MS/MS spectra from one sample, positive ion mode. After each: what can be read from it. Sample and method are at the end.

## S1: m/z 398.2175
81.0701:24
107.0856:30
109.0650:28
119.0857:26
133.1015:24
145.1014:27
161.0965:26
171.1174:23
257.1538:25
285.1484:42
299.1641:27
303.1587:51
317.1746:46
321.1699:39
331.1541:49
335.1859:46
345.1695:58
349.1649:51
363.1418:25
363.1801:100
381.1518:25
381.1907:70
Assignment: Ion formula C20H32NO7+; adduct and structure open. Confidence 1.00. Eluted at 455 s.
Peak formulas, by exact mass: 381.1907 C20H29O7+ (NH3 lost); 363.1801 C20H27O6+ (H2O + NH3 lost); 349.1649 C19H25O6+ (CH7NO lost); 345.1695 C20H25O5+ (2 H2O + NH3 lost); 335.1859 C19H27O5+ (CH5NO2 lost); 331.1541 C19H23O5+ (CH9NO2 lost); 321.1699 C18H25O5+ (C2H7NO2 lost); 317.1746 C19H25O4+ (CH7NO3 lost); 303.1587 C18H23O4+ (C2H9NO3 lost); 299.1641 C19H23O3+ (CH9NO4 lost); 285.1484 C18H21O3+; 257.1538 C17H21O2+; 171.1174 C13H15+; 161.0965 C11H13O+; 145.1014 C11H13+; 133.1015 C10H13+; 119.0857 C9H11+; 109.0650 C7H9O+; 107.0856 C8H11+; 81.0701 C6H9+

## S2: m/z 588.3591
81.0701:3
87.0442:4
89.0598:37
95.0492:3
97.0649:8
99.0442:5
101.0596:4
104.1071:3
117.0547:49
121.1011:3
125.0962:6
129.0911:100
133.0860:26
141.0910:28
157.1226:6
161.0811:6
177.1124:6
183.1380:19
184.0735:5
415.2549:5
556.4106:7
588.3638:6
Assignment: Ion C26H54NO13+, likely [M+NH4]+ of C26H50O13; structure open. Likely class: Carboxylic acids and derivatives. Confidence 0.95. Eluted at 448 s.
Peak formulas, by exact mass: 588.3638 C26H54NO13+ precursor; 415.2549 C18H39O10+; 183.1380 C11H19O2+; 177.1124 C8H17O4+; 161.0811 C7H13O4+; 157.1226 C9H17O2+; 141.0910 C8H13O2+; 133.0860 C6H13O3+; 129.0911 C7H13O2+; 125.0962 C8H13O+; 117.0547 C5H9O3+; 99.0442 C5H7O2+; 97.0649 C6H9O+; 89.0598 C4H9O2+

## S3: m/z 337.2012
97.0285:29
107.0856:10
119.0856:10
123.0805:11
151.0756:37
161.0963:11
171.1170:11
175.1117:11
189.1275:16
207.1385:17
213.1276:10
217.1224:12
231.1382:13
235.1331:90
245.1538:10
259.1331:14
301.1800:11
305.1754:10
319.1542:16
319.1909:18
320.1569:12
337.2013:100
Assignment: Ion formula C19H29O5+; adduct and structure open. Confidence 1.00. Eluted at 454 s.
Peak formulas, by exact mass: 337.2013 C19H29O5+ precursor; 319.1909 C19H27O4+ (H2O lost); 305.1754 C18H25O4+ (CH4O lost); 301.1800 C19H25O3+ (2 H2O lost); 259.1331 C16H19O3+ (C3H10O2 lost); 245.1538 C16H21O2+ (C3H8O3 lost); 235.1331 C14H19O3+; 231.1382 C15H19O2+; 217.1224 C14H17O2+; 207.1385 C13H19O2+; 189.1275 C13H17O+; 175.1117 C12H15O+; 171.1170 C13H15+; 161.0963 C11H13O+; 151.0756 C9H11O2+; 123.0805 C8H11O+; 119.0856 C9H11+; 107.0856 C8H11+; 97.0285 C5H5O2+

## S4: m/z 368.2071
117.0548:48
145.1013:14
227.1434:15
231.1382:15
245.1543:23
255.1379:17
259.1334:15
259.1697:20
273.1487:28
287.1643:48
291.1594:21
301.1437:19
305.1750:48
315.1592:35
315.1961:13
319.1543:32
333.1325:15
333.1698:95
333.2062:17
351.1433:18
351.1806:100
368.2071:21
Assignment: Ion C19H30NO6+, likely [M+NH4]+ of C19H26O6; structure open. Confidence 0.95. Eluted at 451 s.
Peak formulas, by exact mass: 368.2071 C19H30NO6+ precursor; 351.1806 C19H27O6+ (NH3 lost); 333.1698 C19H25O5+ (H2O + NH3 lost); 319.1543 C18H23O5+ (CH7NO lost); 315.1592 C19H23O4+ (2 H2O + NH3 lost); 305.1750 C18H25O4+ (CH5NO2 lost); 301.1437 C18H21O4+ (CH9NO2 lost); 291.1594 C17H23O4+ (C2H7NO2 lost); 287.1643 C18H23O3+ (CH7NO3 lost); 273.1487 C17H21O3+ (C2H9NO3 lost); 259.1697 C17H23O2+; 259.1334 C16H19O3+; 255.1379 C17H19O2+; 245.1543 C16H21O2+; 231.1382 C15H19O2+; 227.1434 C16H19O+; 145.1013 C11H13+; 117.0548 C5H9O3+

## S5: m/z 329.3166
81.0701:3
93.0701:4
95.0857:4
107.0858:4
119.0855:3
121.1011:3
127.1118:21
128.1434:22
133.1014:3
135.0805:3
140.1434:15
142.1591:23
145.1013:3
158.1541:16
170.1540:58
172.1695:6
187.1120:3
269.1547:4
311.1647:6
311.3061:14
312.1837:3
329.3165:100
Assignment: Ion formula C19H41N2O2+; adduct and structure open. Confidence 0.96. Eluted at 453 s.
Peak formulas, by exact mass: 329.3165 C19H41N2O2+ precursor; 311.3061 C19H39N2O+ (H2O lost); 172.1695 C10H22NO+; 170.1540 C10H20NO+; 158.1541 C9H20NO+; 145.1013 C11H13+; 142.1591 C9H20N+; 140.1434 C9H18N+; 135.0805 C9H11O+; 133.1014 C10H13+; 128.1434 C8H18N+; 127.1118 C8H15O+; 121.1011 C9H13+; 119.0855 C9H11+; 107.0858 C8H11+; 95.0857 C7H11+; 93.0701 C7H9+; 81.0701 C6H9+

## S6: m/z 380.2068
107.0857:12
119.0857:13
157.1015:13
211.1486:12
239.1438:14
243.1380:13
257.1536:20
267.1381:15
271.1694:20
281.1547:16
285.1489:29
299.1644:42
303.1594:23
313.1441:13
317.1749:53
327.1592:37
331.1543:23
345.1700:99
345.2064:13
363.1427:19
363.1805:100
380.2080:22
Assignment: Ion C20H30NO6+, likely [M+NH4]+ of C20H26O6; structure open. Confidence 0.98. Eluted at 451 s.
Peak formulas, by exact mass: 380.2080 C20H30NO6+ precursor; 363.1805 C20H27O6+ (NH3 lost); 345.1700 C20H25O5+ (H2O + NH3 lost); 331.1543 C19H23O5+ (CH7NO lost); 327.1592 C20H23O4+ (2 H2O + NH3 lost); 317.1749 C19H25O4+ (CH5NO2 lost); 313.1441 C19H21O4+ (CH9NO2 lost); 303.1594 C18H23O4+ (C2H7NO2 lost); 299.1644 C19H23O3+ (CH7NO3 lost); 285.1489 C18H21O3+ (C2H9NO3 lost); 281.1547 C19H21O2+ (CH9NO4 lost); 271.1694 C18H23O2+; 267.1381 C18H19O2+; 257.1536 C17H21O2+; 243.1380 C16H19O2+; 239.1438 C17H19O+; 211.1486 C16H19+; 157.1015 C12H13+; 119.0857 C9H11+; 107.0857 C8H11+

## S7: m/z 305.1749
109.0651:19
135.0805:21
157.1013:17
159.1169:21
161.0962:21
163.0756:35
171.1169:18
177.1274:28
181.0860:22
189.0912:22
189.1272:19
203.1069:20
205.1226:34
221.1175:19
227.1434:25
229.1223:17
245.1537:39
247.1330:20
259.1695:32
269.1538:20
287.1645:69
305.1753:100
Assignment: Ion formula C18H25O4+; adduct and structure open. Confidence 1.00. Eluted at 455 s.
Peak formulas, by exact mass: 305.1753 C18H25O4+ precursor; 287.1645 C18H23O3+ (H2O lost); 269.1538 C18H21O2+ (2 H2O lost); 259.1695 C17H23O2+ (CH2O2 lost); 247.1330 C15H19O3+ (C3H6O lost); 245.1537 C16H21O2+ (C2H4O2 lost); 229.1223 C15H17O2+ (C3H8O2 lost); 227.1434 C16H19O+ (C2H6O3 lost); 221.1175 C13H17O3+ (C5H8O lost); 205.1226 C13H17O2+; 203.1069 C13H15O2+; 189.1272 C13H17O+; 189.0912 C12H13O2+; 181.0860 C10H13O3+; 177.1274 C12H17O+; 171.1169 C13H15+; 163.0756 C10H11O2+; 161.0962 C11H13O+; 159.1169 C12H15+; 157.1013 C12H13+; 135.0805 C9H11O+; 109.0651 C7H9O+

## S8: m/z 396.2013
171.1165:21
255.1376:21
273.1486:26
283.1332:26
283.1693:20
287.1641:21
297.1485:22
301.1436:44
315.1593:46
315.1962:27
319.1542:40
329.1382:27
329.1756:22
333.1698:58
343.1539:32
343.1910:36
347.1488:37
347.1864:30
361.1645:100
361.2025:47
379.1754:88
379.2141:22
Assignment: Ion C20H30NO7+, likely [M+NH4]+ of C20H26O7; structure open. Confidence 0.98. Eluted at 446 s.
Peak formulas, by exact mass: 379.1754 C20H27O7+ (NH3 lost); 361.1645 C20H25O6+ (H2O + NH3 lost); 347.1488 C19H23O6+ (CH7NO lost); 343.1539 C20H23O5+ (2 H2O + NH3 lost); 333.1698 C19H25O5+ (CH5NO2 lost); 329.1382 C19H21O5+ (CH9NO2 lost); 319.1542 C18H23O5+ (C2H7NO2 lost); 315.1593 C19H23O4+ (CH7NO3 lost); 301.1436 C18H21O4+ (C2H9NO3 lost); 297.1485 C19H21O3+ (CH9NO4 lost); 287.1641 C18H23O3+; 283.1693 C19H23O2+; 283.1332 C18H19O3+; 273.1486 C17H21O3+; 255.1376 C17H19O2+; 171.1165 C13H15+

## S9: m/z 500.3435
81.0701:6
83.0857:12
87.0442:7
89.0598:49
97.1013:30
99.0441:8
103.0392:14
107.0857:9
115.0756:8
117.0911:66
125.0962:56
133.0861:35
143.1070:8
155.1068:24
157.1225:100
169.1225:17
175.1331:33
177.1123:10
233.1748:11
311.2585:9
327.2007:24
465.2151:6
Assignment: Ion C23H50NO10+, likely [M+NH4]+ of C23H46O10; structure open. Confidence 0.96. Eluted at 452 s.
Peak formulas, by exact mass: 233.1748 C12H25O4+; 177.1123 C8H17O4+; 175.1331 C9H19O3+; 169.1225 C10H17O2+; 157.1225 C9H17O2+; 155.1068 C9H15O2+; 143.1070 C8H15O2+; 133.0861 C6H13O3+; 125.0962 C8H13O+; 117.0911 C6H13O2+; 115.0756 C6H11O2+; 107.0857 C8H11+; 103.0392 C4H7O3+; 99.0441 C5H7O2+; 97.1013 C7H13+; 89.0598 C4H9O2+; 87.0442 C4H7O2+; 83.0857 C6H11+; 81.0701 C6H9+

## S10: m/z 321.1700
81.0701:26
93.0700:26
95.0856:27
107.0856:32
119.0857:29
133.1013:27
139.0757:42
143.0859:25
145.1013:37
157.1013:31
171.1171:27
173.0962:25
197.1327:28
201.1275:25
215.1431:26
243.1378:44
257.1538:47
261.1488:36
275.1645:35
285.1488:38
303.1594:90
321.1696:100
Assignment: Ion C18H25O5+, likely [M+H]+ of C18H24O5; structure open. Confidence 0.85. Eluted at 450 s.
Peak formulas, by exact mass: 321.1696 C18H25O5+ precursor; 303.1594 C18H23O4+ (H2O lost); 285.1488 C18H21O3+ (2 H2O lost); 275.1645 C17H23O3+ (CH2O2 lost); 261.1488 C16H21O3+ (C2H4O2 lost); 257.1538 C17H21O2+ (CH2O2 + H2O lost); 243.1378 C16H19O2+ (C2H6O3 lost); 215.1431 C15H19O+; 201.1275 C14H17O+; 197.1327 C15H17+; 173.0962 C12H13O+; 171.1171 C13H15+; 157.1013 C12H13+; 145.1013 C11H13+; 143.0859 C11H11+; 139.0757 C8H11O2+; 133.1013 C10H13+; 119.0857 C9H11+; 107.0856 C8H11+; 95.0856 C7H11+; 93.0700 C7H9+; 81.0701 C6H9+

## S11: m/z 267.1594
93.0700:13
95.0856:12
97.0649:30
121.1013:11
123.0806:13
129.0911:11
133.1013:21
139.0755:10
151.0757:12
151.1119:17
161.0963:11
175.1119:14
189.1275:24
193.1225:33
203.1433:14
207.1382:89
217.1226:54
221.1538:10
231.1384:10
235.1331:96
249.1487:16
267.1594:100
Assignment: Ion formula C15H23O4+; adduct and structure open. Confidence 1.00. Eluted at 453 s.
Peak formulas, by exact mass: 267.1594 C15H23O4+ precursor; 249.1487 C15H21O3+ (H2O lost); 235.1331 C14H19O3+ (CH4O lost); 231.1384 C15H19O2+ (2 H2O lost); 221.1538 C14H21O2+ (CH2O2 lost); 217.1226 C14H17O2+ (CH6O2 lost); 207.1382 C13H19O2+ (C2H4O2 lost); 203.1433 C14H19O+ (CH2O2 + H2O lost); 193.1225 C12H17O2+ (C3H6O2 lost); 189.1275 C13H17O+ (C2H6O3 lost); 175.1119 C12H15O+ (C3H8O3 lost); 161.0963 C11H13O+; 151.1119 C10H15O+; 151.0757 C9H11O2+; 139.0755 C8H11O2+; 133.1013 C10H13+; 129.0911 C7H13O2+; 123.0806 C8H11O+; 121.1013 C9H13+; 97.0649 C6H9O+; 95.0856 C7H11+; 93.0700 C7H9+

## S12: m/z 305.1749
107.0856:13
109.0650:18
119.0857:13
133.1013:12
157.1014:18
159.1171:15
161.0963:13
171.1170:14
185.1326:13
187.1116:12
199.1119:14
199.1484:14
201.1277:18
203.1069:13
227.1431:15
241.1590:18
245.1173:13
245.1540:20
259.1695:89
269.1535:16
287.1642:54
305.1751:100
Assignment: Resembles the [M+H]+ spectrum of parthenolide (C=C1C(=O)OC2C1CCC(C)=CCCC1(C)OC21, m/z 249.1485); the precursor differs by +C3H4O. Likely C18H24O4, observed as [M+H]+. Treat the relationship as a lead only. Eluted at 449 s.
Peak formulas, by exact mass: 305.1751 C18H25O4+ precursor; 287.1642 C18H23O3+ (H2O lost); 269.1535 C18H21O2+ (2 H2O lost); 259.1695 C17H23O2+ (CH2O2 lost); 245.1540 C16H21O2+ (C2H4O2 lost); 245.1173 C15H17O3+ (C3H8O lost); 241.1590 C17H21O+ (CH2O2 + H2O lost); 227.1431 C16H19O+ (C2H6O3 lost); 203.1069 C13H15O2+; 201.1277 C14H17O+; 199.1119 C14H15O+; 187.1116 C13H15O+; 185.1326 C14H17+; 171.1170 C13H15+; 161.0963 C11H13O+; 159.1171 C12H15+; 157.1014 C12H13+; 133.1013 C10H13+; 119.0857 C9H11+; 109.0650 C7H9O+; 107.0856 C8H11+

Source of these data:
Source given for the study: Ocean Environmental Samples
Instrument: Q Exactive
Run details: method: Q Exactive
Project: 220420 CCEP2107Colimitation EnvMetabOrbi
